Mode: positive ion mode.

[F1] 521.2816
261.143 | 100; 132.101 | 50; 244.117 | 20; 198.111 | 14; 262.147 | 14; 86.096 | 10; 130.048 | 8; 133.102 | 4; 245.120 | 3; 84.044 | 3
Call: The ion is C22H41N4O10+. tR 66 s.

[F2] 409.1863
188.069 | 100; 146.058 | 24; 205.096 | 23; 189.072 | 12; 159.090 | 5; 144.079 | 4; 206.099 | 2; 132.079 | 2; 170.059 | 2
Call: The ion is C22H25N4O4+. Class: Indoles and derivatives. tR 56 s.
Ranked candidates for C11H12N2O2 [2M+H]+: Tryptophan, NC(Cc1c[nH]c2ccccc12)C(=O)O (0.30); something else (0.70)

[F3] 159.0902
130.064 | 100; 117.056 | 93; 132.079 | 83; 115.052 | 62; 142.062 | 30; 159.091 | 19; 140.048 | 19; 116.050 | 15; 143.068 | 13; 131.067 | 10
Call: Peaks explained: 132.079 C9H10N+, 130.064 C9H8N+, 115.052 C9H7+. Ion C10H11N2+, likely [M+H]+ of C10H10N2; structure open. Class: Indoles and derivatives. tR 56 s.
Ranked candidates for C10H10N2 [M+H]+: 1,2,3,4-tetrahydropyrrolo[2,3-b]indole, c1ccc2c3c([nH]c2c1)NCC3 (0.39); 3-(aziridin-2-yl)-1H-indole, c1ccc2c(C3CN3)c[nH]c2c1 (0.10); 2-(1H-indol-3-yl)ethanimine, N=CCc1c[nH]c2ccccc12 (0.06); something else (0.45)

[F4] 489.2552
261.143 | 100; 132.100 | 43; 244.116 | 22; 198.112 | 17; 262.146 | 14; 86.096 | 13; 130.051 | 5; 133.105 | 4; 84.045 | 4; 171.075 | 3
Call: The ion is C21H37N4O9+. tR 59 s.

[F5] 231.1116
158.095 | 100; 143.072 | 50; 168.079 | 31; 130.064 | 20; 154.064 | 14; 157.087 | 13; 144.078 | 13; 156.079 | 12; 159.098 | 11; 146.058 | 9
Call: Main product ions: 168.079 C12H10N+, 158.095 C11H12N+, 130.064 C9H8N+. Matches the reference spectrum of Tetrahydroharman-3-carboxylic acid. Formula C13H14N2O2, ion [M+H]+, structure CC1NC(C(=O)O)Cc2c1[nH]c1ccccc21. tR 115 s.

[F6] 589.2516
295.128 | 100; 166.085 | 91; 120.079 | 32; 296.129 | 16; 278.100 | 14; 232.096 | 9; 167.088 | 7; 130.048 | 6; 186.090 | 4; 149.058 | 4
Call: The ion is C28H37N4O10+. Class: Carboxylic acids and derivatives. tR 90 s.

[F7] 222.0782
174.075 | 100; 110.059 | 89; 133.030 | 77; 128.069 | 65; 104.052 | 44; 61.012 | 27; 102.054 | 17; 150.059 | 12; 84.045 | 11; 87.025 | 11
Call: Main product ions: 174.075 C7H12NO4+, 133.030 C5H9O2S+, 128.069 C6H10NO2+, 104.052 C4H10NS+, 102.054 C4H8NO2+, 84.045 C4H6NO+. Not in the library, but it fragments like Met-C4:0 (CCCC(=O)NC(CCSC)C(=O)O) offset by +1.9793 = +O -CH2. 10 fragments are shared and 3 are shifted. Likely C8H15NO4S, observed as [M+H]+. The scaffold is a hypothesis. tR 83 s.

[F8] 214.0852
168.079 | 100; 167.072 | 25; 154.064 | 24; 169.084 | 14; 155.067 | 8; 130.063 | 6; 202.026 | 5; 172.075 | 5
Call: Ion C13H12NO2+, likely [M+H]+ of C13H11NO2; structure open. tR 116 s.
Ranked candidates for C13H11NO2 [M+H]+: 5-(1H-indol-3-yl)penta-2,4-dienoic acid, O=C(O)C=CC=Cc1c[nH]c2ccccc12 (0.07); 2-(3H-pyrrolo[1,2-a]indol-3-yl)acetic acid, O=C(O)CC1C=Cn2c1cc1ccccc12 (0.05); something else (0.88)

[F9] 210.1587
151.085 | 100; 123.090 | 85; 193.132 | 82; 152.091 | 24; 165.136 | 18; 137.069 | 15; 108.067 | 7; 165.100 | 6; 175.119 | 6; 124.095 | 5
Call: Peaks explained: 193.132 C11H17N2O+, 151.085 C8H11N2O+, 123.090 C7H11N2+. Ion formula probably C11H20N3O+. tR 65 s.

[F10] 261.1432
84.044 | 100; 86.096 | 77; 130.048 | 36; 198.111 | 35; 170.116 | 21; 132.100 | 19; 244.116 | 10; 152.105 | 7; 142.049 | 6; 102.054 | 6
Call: Losses: C5H7NO3 (pyroglutamic acid) to 132.100. Diagnostic: 86.096 leucine/isoleucine immonium. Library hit: gamma-Glutamylleucine; C11H20N2O5; [M+H]+; CC(C)CC(NC(=O)CCC(N)C(=O)O)C(=O)O. No standard was run, so an isomer is possible. Co-elutes with F4, which gives this ion as a fragment: possibly formed in the source. tR 58 s.

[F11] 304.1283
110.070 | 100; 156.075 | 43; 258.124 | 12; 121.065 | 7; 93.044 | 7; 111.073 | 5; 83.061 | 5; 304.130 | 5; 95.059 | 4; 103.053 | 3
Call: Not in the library, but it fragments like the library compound (O=C(Cc1ccccc1)NC(Cc1cnc[nH]1)C(=O)O) offset by +30.0106 = +CH2O. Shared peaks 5, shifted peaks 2. So [M+H]+ of C15H17N3O4. tR 71 s.

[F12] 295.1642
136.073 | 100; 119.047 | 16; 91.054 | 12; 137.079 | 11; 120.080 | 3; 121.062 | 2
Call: [M+H]+ of H-Tyr-Leu-OH (C15H22N2O4); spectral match. CC(C)CC(NC(=O)C(N)Cc1ccc(O)cc1)C(=O)O The isomer H-Tyr-Ile-OH (CCC(C)C(NC(=O)C(N)Cc1ccc(O)cc1)C(=O)O) fits about as well. Belongs to Carboxylic acids and derivatives. tR 127 s.

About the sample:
Source given for the study: food metagenome
Instrument: maXis
Material: Parmiggiano Reggiano DOP
Method: C18 reverse phase UHPLC, maXis Impact HD, ESI positive, LC-MS/MS
Extract: ethanol-water (19:1)
Study: GFOP - Food - Italy - Italy plate1
Tags: food, Italy
MassIVE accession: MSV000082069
